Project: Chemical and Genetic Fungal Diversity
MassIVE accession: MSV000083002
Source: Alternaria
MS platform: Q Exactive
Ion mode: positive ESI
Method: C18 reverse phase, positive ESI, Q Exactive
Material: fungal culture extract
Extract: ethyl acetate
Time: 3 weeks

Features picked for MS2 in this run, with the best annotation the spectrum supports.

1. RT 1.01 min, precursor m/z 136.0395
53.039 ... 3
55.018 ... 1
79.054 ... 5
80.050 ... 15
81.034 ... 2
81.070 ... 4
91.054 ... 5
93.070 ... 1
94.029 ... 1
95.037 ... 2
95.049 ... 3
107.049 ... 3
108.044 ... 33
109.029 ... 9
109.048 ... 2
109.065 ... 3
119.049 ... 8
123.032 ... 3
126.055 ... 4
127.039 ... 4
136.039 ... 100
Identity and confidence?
Ion formula C7H6NO2+; adduct and structure open. Confidence 0.99.
Structure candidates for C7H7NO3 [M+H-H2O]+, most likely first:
  5-Aminosalicylic acid, Nc1ccc(O)c(C(=O)O)c1 (0.36)
  3-Hydroxyanthranilic acid, Nc1c(O)cccc1C(=O)O (0.12)
  2-Amino-5-hydroxybenzoic acid, Nc1ccc(O)cc1C(=O)O (0.06)
  3-amino-4-hydroxybenzoic acid, Nc1cc(C(=O)O)ccc1O (0.04)
  3-aminosalicylic acid, Nc1cccc(C(=O)O)c1O (0.04)
  other (0.38)
Assigned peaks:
  m/z 53.039 C4H5+
  m/z 55.018 C3H3O+
  m/z 80.050 C5H6N+
  m/z 81.034 C5H5O+
  m/z 108.044 C6H6NO+
  m/z 109.029 C6H5O2+
  m/z 123.032 C6H5NO2+•
  m/z 136.039 C7H6NO2+ precursor

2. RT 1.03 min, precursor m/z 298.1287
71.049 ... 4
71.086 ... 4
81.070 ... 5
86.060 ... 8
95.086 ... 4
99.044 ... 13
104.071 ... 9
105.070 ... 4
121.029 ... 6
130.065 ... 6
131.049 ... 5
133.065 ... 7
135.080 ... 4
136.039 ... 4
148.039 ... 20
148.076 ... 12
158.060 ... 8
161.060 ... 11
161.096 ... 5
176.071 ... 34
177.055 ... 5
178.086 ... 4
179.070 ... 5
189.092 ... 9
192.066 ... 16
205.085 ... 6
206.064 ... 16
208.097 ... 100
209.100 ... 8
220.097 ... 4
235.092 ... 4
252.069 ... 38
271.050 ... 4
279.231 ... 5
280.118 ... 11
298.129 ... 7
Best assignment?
Ion C14H20NO6+, likely [M+H]+ of C14H19NO6; structure open. Confidence 0.91.
Structure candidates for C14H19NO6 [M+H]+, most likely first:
  Triticone E, CCC=C1C=CC(=O)C(O)C12C(=O)N(OC)C(C)(O)C2O (0.52)
  other (0.48)
Assigned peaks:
  m/z 81.070 C6H9+
  m/z 86.060 C4H8NO+
  m/z 95.086 C7H11+
  m/z 99.044 C5H7O2+
  m/z 104.071 C4H10NO2+
  m/z 105.070 C8H9+
  m/z 121.029 C7H5O2+
  m/z 130.065 C9H8N+
  m/z 131.049 C9H7O+
  m/z 133.065 C9H9O+
  m/z 148.039 C8H6NO2+
  m/z 148.076 C9H10NO+
  m/z 158.060 C10H8NO+
  m/z 161.060 C10H9O2+
  m/z 161.096 C11H13O+
  m/z 176.071 C10H10NO2+
  m/z 177.055 C10H9O3+
  m/z 178.086 C10H12NO2+
  m/z 179.070 C10H11O3+
  m/z 189.092 C12H13O2+
  m/z 192.066 C10H10NO3+
  m/z 208.097 C11H14NO3+
  m/z 280.118 C14H18NO5+
  m/z 298.129 C14H20NO6+ precursor

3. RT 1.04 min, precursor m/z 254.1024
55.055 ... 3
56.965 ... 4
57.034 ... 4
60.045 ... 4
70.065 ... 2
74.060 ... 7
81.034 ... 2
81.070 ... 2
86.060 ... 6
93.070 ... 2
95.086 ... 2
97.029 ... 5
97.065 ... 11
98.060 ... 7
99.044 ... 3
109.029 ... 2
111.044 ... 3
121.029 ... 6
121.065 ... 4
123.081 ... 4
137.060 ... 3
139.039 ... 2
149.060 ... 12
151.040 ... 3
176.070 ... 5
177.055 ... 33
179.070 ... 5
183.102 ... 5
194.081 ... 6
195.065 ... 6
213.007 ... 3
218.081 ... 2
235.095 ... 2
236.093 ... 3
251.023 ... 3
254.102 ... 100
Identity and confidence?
Ion formula C12H16NO5+; adduct and structure open. Confidence 0.99.
Assigned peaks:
  m/z 55.055 C4H7+
  m/z 57.034 C3H5O+
  m/z 60.045 C2H6NO+
  m/z 70.065 C4H8N+
  m/z 74.060 C3H8NO+
  m/z 81.034 C5H5O+
  m/z 81.070 C6H9+
  m/z 86.060 C4H8NO+
  m/z 93.070 C7H9+
  m/z 95.086 C7H11+
  m/z 97.029 C5H5O2+
  m/z 97.065 C6H9O+
  m/z 98.060 C5H8NO+
  m/z 99.044 C5H7O2+
  m/z 109.029 C6H5O2+
  m/z 111.044 C6H7O2+
  m/z 121.029 C7H5O2+
  m/z 121.065 C8H9O+
  m/z 123.081 C8H11O+
  m/z 137.060 C8H9O2+
  m/z 139.039 C7H7O3+
  m/z 149.060 C9H9O2+
  m/z 151.040 C8H7O3+
  m/z 176.070 C10H10NO2+
  m/z 177.055 C10H9O3+
  m/z 179.070 C10H11O3+
  m/z 183.102 C10H15O3+
  m/z 194.081 C10H12NO3+
  m/z 195.065 C10H11O4+
  m/z 218.081 C12H12NO3+
  m/z 254.102 C12H16NO5+ precursor

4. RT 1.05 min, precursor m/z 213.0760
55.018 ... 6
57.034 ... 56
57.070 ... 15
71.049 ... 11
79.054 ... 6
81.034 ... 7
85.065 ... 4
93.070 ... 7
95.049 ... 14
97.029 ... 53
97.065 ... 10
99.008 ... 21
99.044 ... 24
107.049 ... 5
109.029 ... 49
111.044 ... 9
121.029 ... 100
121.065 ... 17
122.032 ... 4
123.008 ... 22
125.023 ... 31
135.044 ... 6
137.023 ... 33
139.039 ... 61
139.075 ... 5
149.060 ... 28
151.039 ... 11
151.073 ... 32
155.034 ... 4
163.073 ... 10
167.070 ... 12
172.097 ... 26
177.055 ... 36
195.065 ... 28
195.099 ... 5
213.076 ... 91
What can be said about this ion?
Ion formula C10H13O5+; adduct and structure open. Confidence 1.00.
Assigned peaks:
  m/z 55.018 C3H3O+
  m/z 57.034 C3H5O+
  m/z 57.070 C4H9+
  m/z 71.049 C4H7O+
  m/z 79.054 C6H7+
  m/z 81.034 C5H5O+
  m/z 93.070 C7H9+
  m/z 95.049 C6H7O+
  m/z 97.029 C5H5O2+
  m/z 97.065 C6H9O+
  m/z 99.008 C4H3O3+
  m/z 99.044 C5H7O2+
  m/z 107.049 C7H7O+
  m/z 109.029 C6H5O2+
  m/z 111.044 C6H7O2+
  m/z 121.029 C7H5O2+
  m/z 121.065 C8H9O+
  m/z 125.023 C6H5O3+
  m/z 135.044 C8H7O2+
  m/z 137.023 C7H5O3+
  m/z 139.039 C7H7O3+
  m/z 139.075 C8H11O2+
  m/z 149.060 C9H9O2+
  m/z 151.039 C8H7O3+
  m/z 155.034 C7H7O4+
  m/z 167.070 C9H11O3+
  m/z 177.055 C10H9O3+
  m/z 195.065 C10H11O4+
  m/z 213.076 C10H13O5+ precursor

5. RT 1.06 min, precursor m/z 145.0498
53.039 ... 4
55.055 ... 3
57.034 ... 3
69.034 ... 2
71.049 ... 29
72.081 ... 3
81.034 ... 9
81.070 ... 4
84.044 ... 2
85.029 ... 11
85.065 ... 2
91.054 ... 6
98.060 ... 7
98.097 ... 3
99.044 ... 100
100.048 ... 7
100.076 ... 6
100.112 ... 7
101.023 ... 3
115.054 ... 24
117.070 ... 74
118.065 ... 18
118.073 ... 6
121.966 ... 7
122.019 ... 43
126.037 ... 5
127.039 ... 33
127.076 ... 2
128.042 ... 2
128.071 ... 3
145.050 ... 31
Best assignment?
Ion formula C6H9O4+; adduct and structure open. Confidence 1.00.
Assigned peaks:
  m/z 71.049 C4H7O+
  m/z 81.034 C5H5O+
  m/z 85.029 C4H5O2+
  m/z 99.044 C5H7O2+
  m/z 127.039 C6H7O3+
  m/z 145.050 C6H9O4+ precursor

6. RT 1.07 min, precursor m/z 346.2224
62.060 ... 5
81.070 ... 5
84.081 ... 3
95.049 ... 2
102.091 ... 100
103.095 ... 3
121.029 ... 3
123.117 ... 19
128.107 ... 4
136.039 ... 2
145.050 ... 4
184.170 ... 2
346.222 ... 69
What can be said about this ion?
Ion C17H32NO6+, likely [M+H]+ of C17H31NO6; structure open. Confidence 0.99.
Structure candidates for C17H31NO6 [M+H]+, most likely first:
  CC1(C)CC(OC(=O)CCC(=O)OCCO)CC(C)(C)N1CCO (in silico) (0.16)
  CC1(C)CC(OCCOC(=O)CCC(=O)O)CC(C)(C)N1CCO (in silico) (0.05)
  other (0.79)
Assigned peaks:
  m/z 62.060 C2H8NO+
  m/z 81.070 C6H9+
  m/z 102.091 C5H12NO+
  m/z 123.117 C9H15+
  m/z 145.050 C6H9O4+
  m/z 346.222 C17H32NO6+ precursor

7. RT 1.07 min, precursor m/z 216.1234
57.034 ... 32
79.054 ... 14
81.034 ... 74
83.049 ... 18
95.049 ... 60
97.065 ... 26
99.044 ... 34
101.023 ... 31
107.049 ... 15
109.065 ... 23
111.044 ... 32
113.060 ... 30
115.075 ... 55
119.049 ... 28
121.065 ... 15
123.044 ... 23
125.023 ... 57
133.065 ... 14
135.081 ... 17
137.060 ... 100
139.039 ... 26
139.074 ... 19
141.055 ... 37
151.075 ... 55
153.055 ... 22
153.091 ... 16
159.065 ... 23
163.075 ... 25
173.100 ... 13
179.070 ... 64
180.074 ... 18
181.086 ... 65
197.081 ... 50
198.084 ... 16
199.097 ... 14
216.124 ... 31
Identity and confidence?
Ion C10H18NO4+, likely [M+NH4]+ of C10H14O4; structure open. Confidence 0.98.
Assigned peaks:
  m/z 57.034 C3H5O+
  m/z 79.054 C6H7+
  m/z 81.034 C5H5O+
  m/z 83.049 C5H7O+
  m/z 95.049 C6H7O+
  m/z 97.065 C6H9O+
  m/z 99.044 C5H7O2+
  m/z 101.023 C4H5O3+
  m/z 107.049 C7H7O+
  m/z 109.065 C7H9O+
  m/z 111.044 C6H7O2+
  m/z 113.060 C6H9O2+
  m/z 115.075 C6H11O2+
  m/z 119.049 C8H7O+
  m/z 121.065 C8H9O+
  m/z 123.044 C7H7O2+
  m/z 133.065 C9H9O+
  m/z 135.081 C9H11O+
  m/z 137.060 C8H9O2+
  m/z 139.039 C7H7O3+
  m/z 141.055 C7H9O3+
  m/z 151.075 C9H11O2+
  m/z 153.055 C8H9O3+
  m/z 153.091 C9H13O2+
  m/z 159.065 C7H11O4+
  m/z 163.075 C10H11O2+
  m/z 181.086 C10H13O3+
  m/z 199.097 C10H15O4+
  m/z 216.124 C10H18NO4+ precursor

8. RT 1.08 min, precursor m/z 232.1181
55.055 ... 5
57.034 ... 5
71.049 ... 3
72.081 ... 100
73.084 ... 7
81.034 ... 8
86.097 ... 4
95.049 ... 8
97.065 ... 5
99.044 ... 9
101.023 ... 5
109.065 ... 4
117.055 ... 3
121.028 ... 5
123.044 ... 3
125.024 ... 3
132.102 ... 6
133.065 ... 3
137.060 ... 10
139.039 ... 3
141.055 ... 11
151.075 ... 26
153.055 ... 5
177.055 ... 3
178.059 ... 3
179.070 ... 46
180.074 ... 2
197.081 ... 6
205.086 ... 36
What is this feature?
Ion formula C10H18NO5+; adduct and structure open. Confidence 1.00.
Assigned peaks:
  m/z 55.055 C4H7+
  m/z 57.034 C3H5O+
  m/z 81.034 C5H5O+
  m/z 95.049 C6H7O+
  m/z 97.065 C6H9O+
  m/z 99.044 C5H7O2+
  m/z 101.023 C4H5O3+
  m/z 109.065 C7H9O+
  m/z 121.028 C7H5O2+
  m/z 137.060 C8H9O2+
  m/z 141.055 C7H9O3+
  m/z 151.075 C9H11O2+
  m/z 153.055 C8H9O3+
  m/z 179.070 C10H11O3+
  m/z 197.081 C10H13O4+

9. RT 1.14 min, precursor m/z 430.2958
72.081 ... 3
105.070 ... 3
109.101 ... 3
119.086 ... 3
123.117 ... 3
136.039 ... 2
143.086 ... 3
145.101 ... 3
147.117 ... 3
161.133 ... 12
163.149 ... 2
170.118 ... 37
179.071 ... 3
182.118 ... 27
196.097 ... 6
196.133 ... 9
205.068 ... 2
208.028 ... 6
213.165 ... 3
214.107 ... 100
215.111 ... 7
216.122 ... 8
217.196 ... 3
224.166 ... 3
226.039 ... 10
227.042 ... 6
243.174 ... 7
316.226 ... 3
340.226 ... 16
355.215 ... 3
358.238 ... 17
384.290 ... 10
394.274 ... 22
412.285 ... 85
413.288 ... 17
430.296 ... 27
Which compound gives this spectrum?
Level 3: C26H39NO4 | [M+H]+ | CCC(C)c1c(O)c(C(=O)C2C3C(C)CC(C)CC3C=CC2C2(C)OC2C)c(O)n1C or isomer.
Assigned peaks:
  m/z 105.070 C8H9+
  m/z 109.101 C8H13+
  m/z 119.086 C9H11+
  m/z 143.086 C11H11+
  m/z 145.101 C11H13+
  m/z 147.117 C11H15+
  m/z 161.133 C12H17+
  m/z 163.149 C12H19+
  m/z 170.118 C9H16NO2+
  m/z 182.118 C10H16NO2+
  m/z 196.097 C10H14NO3+
  m/z 196.133 C11H18NO2+
  m/z 213.165 C16H21+
  m/z 214.107 C10H16NO4+
  m/z 224.166 C13H22NO2+
  m/z 243.174 C17H23O+
  m/z 316.226 C20H30NO2+
  m/z 340.226 C22H30NO2+
  m/z 358.238 C22H32NO3+
  m/z 384.290 C25H38NO2+
  m/z 394.274 C26H36NO2+
  m/z 412.285 C26H38NO3+
  m/z 430.296 C26H40NO4+ precursor

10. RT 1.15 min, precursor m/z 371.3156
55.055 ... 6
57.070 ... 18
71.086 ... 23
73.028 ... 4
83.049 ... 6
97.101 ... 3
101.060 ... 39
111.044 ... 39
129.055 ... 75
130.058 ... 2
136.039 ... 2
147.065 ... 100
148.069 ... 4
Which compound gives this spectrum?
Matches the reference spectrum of Di(2-ethylhexyl) adipate. Formula C22H42O4, ion [M+H]+, structure CCCCC(CC)COC(=O)CCCCC(=O)OCC(CC)CCCC. (Lipids and lipid-like molecules > Fatty Acyls).
Assigned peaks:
  m/z 55.055 C4H7+
  m/z 57.070 C4H9+ from *CCCC
  m/z 71.086 C5H11+
  m/z 101.060 C5H9O2+
  m/z 111.044 C6H7O2+
  m/z 129.055 C6H9O3+
  m/z 147.065 C6H11O4+

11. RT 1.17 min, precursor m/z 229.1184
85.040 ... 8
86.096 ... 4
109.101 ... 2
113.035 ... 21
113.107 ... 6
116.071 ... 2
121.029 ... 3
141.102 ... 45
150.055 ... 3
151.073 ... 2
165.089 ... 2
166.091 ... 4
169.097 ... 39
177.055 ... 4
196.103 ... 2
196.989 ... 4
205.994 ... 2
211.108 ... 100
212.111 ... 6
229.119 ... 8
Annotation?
Ion C10H17N2O4+, likely [M+H]+ of C10H16N2O4; structure open. Likely class: Carboxylic acids and derivatives. Confidence 0.93.
Structure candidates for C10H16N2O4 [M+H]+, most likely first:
  CC(C)CC1NC(=O)C(CC(=O)O)NC1=O (0.17)
  2-(5-butan-2-yl-3,6-dioxopiperazin-2-yl)acetic acid, CCC(C)C1NC(=O)C(CC(=O)O)NC1=O (in silico) (0.04)
  other (0.79)
Assigned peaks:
  m/z 85.040 C3H5N2O+
  m/z 113.035 C4H5N2O2+
  m/z 113.107 C6H13N2+
  m/z 141.102 C7H13N2O+
  m/z 169.097 C8H13N2O2+
  m/z 211.108 C10H15N2O3+
  m/z 229.119 C10H17N2O4+ precursor

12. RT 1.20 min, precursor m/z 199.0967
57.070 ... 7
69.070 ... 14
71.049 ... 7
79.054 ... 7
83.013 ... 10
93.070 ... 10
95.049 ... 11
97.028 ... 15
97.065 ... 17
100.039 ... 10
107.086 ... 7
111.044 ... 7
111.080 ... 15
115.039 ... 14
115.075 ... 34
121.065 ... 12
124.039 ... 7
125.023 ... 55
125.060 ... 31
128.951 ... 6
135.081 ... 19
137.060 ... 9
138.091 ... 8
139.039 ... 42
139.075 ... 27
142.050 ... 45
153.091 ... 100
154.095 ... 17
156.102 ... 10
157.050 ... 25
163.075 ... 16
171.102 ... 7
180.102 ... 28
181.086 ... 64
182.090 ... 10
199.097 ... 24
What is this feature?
Ion formula C10H15O4+; adduct and structure open. Confidence 1.00.
Assigned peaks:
  m/z 57.070 C4H9+
  m/z 69.070 C5H9+
  m/z 71.049 C4H7O+
  m/z 79.054 C6H7+
  m/z 83.013 C4H3O2+
  m/z 93.070 C7H9+
  m/z 95.049 C6H7O+
  m/z 97.028 C5H5O2+
  m/z 97.065 C6H9O+
  m/z 107.086 C8H11+
  m/z 111.044 C6H7O2+
  m/z 111.080 C7H11O+
  m/z 115.039 C5H7O3+
  m/z 115.075 C6H11O2+
  m/z 121.065 C8H9O+
  m/z 125.023 C6H5O3+
  m/z 125.060 C7H9O2+
  m/z 135.081 C9H11O+
  m/z 137.060 C8H9O2+
  m/z 139.039 C7H7O3+
  m/z 139.075 C8H11O2+
  m/z 153.091 C9H13O2+
  m/z 157.050 C7H9O4+
  m/z 163.075 C10H11O2+
  m/z 171.102 C9H15O3+
  m/z 181.086 C10H13O3+
  m/z 199.097 C10H15O4+ precursor

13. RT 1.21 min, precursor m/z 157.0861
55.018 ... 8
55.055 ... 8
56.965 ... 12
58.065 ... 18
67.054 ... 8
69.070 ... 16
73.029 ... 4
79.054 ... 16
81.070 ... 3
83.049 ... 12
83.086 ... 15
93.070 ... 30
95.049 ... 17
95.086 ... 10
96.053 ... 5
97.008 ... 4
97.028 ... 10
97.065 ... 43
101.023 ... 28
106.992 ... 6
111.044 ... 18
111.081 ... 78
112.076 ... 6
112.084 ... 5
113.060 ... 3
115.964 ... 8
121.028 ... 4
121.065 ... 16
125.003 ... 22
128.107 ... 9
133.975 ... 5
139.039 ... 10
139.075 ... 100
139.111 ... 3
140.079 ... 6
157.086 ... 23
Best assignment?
Ion formula C8H13O3+; adduct and structure open. Confidence 1.00.
Assigned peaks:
  m/z 55.018 C3H3O+
  m/z 55.055 C4H7+
  m/z 67.054 C5H7+
  m/z 69.070 C5H9+
  m/z 73.029 C3H5O2+
  m/z 79.054 C6H7+
  m/z 83.049 C5H7O+
  m/z 83.086 C6H11+
  m/z 93.070 C7H9+
  m/z 95.049 C6H7O+
  m/z 95.086 C7H11+
  m/z 97.028 C5H5O2+
  m/z 97.065 C6H9O+
  m/z 101.023 C4H5O3+
  m/z 111.044 C6H7O2+
  m/z 111.081 C7H11O+
  m/z 121.065 C8H9O+
  m/z 139.075 C8H11O2+
  m/z 157.086 C8H13O3+ precursor

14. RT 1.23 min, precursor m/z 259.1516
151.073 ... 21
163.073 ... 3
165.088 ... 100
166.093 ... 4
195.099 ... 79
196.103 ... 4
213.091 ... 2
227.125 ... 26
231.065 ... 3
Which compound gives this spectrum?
Ion C9H19N6O3+, likely [M+H]+ of C9H18N6O3; structure open. Likely class: Triazines. Confidence 0.97.
Structure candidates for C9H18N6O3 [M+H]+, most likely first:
  COCNc1nc(NCOC)nc(NCOC)n1 (0.45)
  COCNc1nc(N)nc(N(COC)COC)n1 (0.24)
  other (0.31)
Assigned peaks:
  m/z 165.088 C6H9N6+
  m/z 195.099 C7H11N6O+
  m/z 227.125 C8H15N6O2+

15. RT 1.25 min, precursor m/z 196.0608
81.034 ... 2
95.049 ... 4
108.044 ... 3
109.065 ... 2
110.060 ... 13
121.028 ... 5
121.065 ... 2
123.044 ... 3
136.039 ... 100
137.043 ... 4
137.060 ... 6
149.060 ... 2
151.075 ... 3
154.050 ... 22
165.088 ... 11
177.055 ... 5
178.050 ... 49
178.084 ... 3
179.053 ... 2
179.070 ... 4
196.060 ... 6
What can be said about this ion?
Ion formula C9H10NO4+; adduct and structure open. Confidence 1.00.
Assigned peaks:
  m/z 110.060 C6H8NO+
  m/z 121.028 C7H5O2+
  m/z 136.039 C7H6NO2+
  m/z 137.060 C8H9O2+
  m/z 154.050 C7H8NO3+
  m/z 178.050 C9H8NO3+
  m/z 196.060 C9H10NO4+ precursor

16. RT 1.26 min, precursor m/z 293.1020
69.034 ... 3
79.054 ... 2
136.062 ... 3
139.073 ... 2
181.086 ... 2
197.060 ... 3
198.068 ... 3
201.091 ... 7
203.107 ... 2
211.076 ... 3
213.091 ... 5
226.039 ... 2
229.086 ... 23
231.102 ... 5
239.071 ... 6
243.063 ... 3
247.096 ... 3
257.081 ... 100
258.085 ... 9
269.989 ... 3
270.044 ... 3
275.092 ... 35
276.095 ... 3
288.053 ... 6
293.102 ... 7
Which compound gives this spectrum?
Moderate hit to Altenuene, COc1cc(O)c2c(c1)C1=CC(O)C(O)CC1(C)OC2=O; C15H16O6 as [M+H]+. The formula is firmer than the structure. Class: Organoheterocyclic compounds > Benzopyrans.
Assigned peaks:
  m/z 69.034 C4H5O+
  m/z 197.060 C13H9O2+
  m/z 201.091 C13H13O2+
  m/z 203.107 C13H15O2+
  m/z 211.076 C14H11O2+
  m/z 213.091 C14H13O2+
  m/z 229.086 C14H13O3+
  m/z 231.102 C14H15O3+
  m/z 239.071 C15H11O3+
  m/z 257.081 C15H13O4+
  m/z 275.092 C15H15O5+
  m/z 293.102 C15H17O6+ precursor

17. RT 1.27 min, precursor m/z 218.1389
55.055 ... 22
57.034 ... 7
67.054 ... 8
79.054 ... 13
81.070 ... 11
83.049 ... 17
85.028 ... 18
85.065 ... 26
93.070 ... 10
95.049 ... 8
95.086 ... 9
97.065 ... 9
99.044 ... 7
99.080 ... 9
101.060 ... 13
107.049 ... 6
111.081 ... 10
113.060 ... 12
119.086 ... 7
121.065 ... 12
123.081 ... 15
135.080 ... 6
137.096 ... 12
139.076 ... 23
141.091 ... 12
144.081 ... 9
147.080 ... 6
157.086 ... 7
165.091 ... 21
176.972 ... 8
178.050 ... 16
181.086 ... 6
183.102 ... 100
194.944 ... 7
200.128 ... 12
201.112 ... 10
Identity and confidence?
Ion formula C10H20NO4+; adduct and structure open. Confidence 1.00.
Assigned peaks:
  m/z 55.055 C4H7+
  m/z 57.034 C3H5O+
  m/z 67.054 C5H7+
  m/z 79.054 C6H7+
  m/z 81.070 C6H9+
  m/z 83.049 C5H7O+
  m/z 85.028 C4H5O2+
  m/z 85.065 C5H9O+
  m/z 93.070 C7H9+
  m/z 95.049 C6H7O+
  m/z 95.086 C7H11+
  m/z 97.065 C6H9O+
  m/z 99.044 C5H7O2+
  m/z 99.080 C6H11O+
  m/z 101.060 C5H9O2+
  m/z 107.049 C7H7O+
  m/z 111.081 C7H11O+
  m/z 113.060 C6H9O2+
  m/z 119.086 C9H11+
  m/z 121.065 C8H9O+
  m/z 123.081 C8H11O+
  m/z 135.080 C9H11O+
  m/z 137.096 C9H13O+
  m/z 139.076 C8H11O2+
  m/z 141.091 C8H13O2+
  m/z 147.080 C10H11O+
  m/z 157.086 C8H13O3+
  m/z 165.091 C10H13O2+
  m/z 183.102 C10H15O3+
  m/z 200.128 C10H18NO3+
  m/z 201.112 C10H17O4+

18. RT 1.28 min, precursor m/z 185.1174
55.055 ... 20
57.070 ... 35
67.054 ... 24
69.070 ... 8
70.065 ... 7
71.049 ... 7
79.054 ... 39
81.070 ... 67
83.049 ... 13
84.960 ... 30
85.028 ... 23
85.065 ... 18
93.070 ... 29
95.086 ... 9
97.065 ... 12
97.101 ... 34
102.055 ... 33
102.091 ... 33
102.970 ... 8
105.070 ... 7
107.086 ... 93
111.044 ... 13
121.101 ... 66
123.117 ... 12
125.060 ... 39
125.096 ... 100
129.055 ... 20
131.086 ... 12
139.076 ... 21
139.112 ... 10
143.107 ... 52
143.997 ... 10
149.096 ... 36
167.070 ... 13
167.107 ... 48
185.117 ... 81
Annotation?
Ion formula C10H17O3+; adduct and structure open. Confidence 0.99.
Assigned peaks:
  m/z 55.055 C4H7+
  m/z 57.070 C4H9+
  m/z 67.054 C5H7+
  m/z 69.070 C5H9+
  m/z 71.049 C4H7O+
  m/z 79.054 C6H7+
  m/z 81.070 C6H9+
  m/z 83.049 C5H7O+
  m/z 85.028 C4H5O2+
  m/z 85.065 C5H9O+
  m/z 93.070 C7H9+
  m/z 95.086 C7H11+
  m/z 97.065 C6H9O+
  m/z 97.101 C7H13+
  m/z 105.070 C8H9+
  m/z 107.086 C8H11+
  m/z 111.044 C6H7O2+
  m/z 121.101 C9H13+
  m/z 123.117 C9H15+
  m/z 125.060 C7H9O2+
  m/z 125.096 C8H13O+
  m/z 129.055 C6H9O3+
  m/z 131.086 C10H11+
  m/z 139.076 C8H11O2+
  m/z 139.112 C9H15O+
  m/z 143.107 C8H15O2+
  m/z 149.096 C10H13O+
  m/z 167.107 C10H15O2+
  m/z 185.117 C10H17O3+ precursor
